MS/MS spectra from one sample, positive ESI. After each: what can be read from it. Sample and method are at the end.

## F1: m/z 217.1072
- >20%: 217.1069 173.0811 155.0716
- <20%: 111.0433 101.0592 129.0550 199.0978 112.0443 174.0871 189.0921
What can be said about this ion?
The ion is C10H17O5+. (p = 0.99). It comes off at 169 s.
Fragment ions: 101.0592 C5H9O2+; 111.0433 C6H7O2+; 129.0550 C6H9O3+ loss of C4H8O2; 155.0716 C8H11O3+ loss of C2H6O2; 173.0811 C8H13O4+ loss of C2H4O; 199.0978 C10H15O4+ loss of H2O; 217.1069 C10H17O5+ precursor

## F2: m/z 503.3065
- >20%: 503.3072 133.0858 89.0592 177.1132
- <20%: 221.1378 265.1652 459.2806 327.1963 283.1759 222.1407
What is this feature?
Formula C22H46O12, ion [M+H]+. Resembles undecaethylene glycol (OCCOCCOCCOCCOCCOCCOCCOCCOCCOCCOCCO) but not peak for peak; possibly an isomer. It comes off at 170 s.
Fragment ions: 89.0592 C4H9O2+; 133.0858 C6H13O3+; 177.1132 C8H17O4+; 221.1378 C10H21O5+; 265.1652 C12H25O6+; 283.1759 C12H27O7+; 459.2806 C20H43O11+ loss of C2H4O; 503.3072 C22H47O12+ precursor

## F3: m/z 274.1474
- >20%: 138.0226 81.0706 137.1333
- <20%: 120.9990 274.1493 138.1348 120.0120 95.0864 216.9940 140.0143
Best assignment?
Ion C13H24NO3S+, likely [M+H]+ of C13H23NO3S; structure open. (p = 0.94). It comes off at 207 s.
Fragment ions: 81.0706 C6H9+; 95.0864 C7H11+; 120.0120 C3H6NO2S+; 137.1333 C10H17+; 138.0226 C3H8NO3S+; 274.1493 C13H24NO3S+ precursor
Candidates for C13H23NO3S [M+H]+, with the chance of each: 0.14 CC1(C)C2CCC1(C)C(NC(=O)CS(C)(=O)=O)C2 (in silico); 0.86 not listed

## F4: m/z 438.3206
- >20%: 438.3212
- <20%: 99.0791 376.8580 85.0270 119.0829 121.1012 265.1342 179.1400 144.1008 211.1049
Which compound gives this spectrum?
Fragments are those of a acylcarnitine. Mass fits CAR 18:3;O, C25H43NO5, as [M+H]+. Only the carbons, unsaturation and extra oxygens of the chain are known. It comes off at 304 s.
Fragment ions: 85.0270 C4H5O2+; 99.0791 C6H11O+; 121.1012 C9H13+; 144.1008 C7H14NO2+; 438.3212 C25H44NO5+ precursor

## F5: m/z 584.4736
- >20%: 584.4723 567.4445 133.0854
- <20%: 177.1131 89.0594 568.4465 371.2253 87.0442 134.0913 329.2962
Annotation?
Ion C30H66NO9+, likely [M+NH4]+ of C30H62O9; structure open. Likely class: Organooxygen compounds. (p = 0.91). It comes off at 448 s.
Fragment ions: 87.0442 C4H7O2+; 89.0594 C4H9O2+; 133.0854 C6H13O3+; 177.1131 C8H17O4+; 371.2253 C16H35O9+; 567.4445 C30H63O9+ loss of NH3; 584.4723 C30H66NO9+ precursor
Candidates for C30H62O9 [M+NH4]+, with the chance of each: 0.51 CCCCCCCCCCCCCCOCCOCCOCCOCCOCCOCCOCCOCCO; 0.49 not listed

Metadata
Organism or sample type: Homo sapiens
MS platform: maXis
Study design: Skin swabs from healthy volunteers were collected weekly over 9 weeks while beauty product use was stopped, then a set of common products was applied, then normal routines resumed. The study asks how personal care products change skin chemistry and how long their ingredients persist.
Run details: method: C18 positive ESI, maXis Q-TOF; time: week 6; treatment: common beauty products applied; clinical group: healthy; material: skin swab, Armpit
Dataset: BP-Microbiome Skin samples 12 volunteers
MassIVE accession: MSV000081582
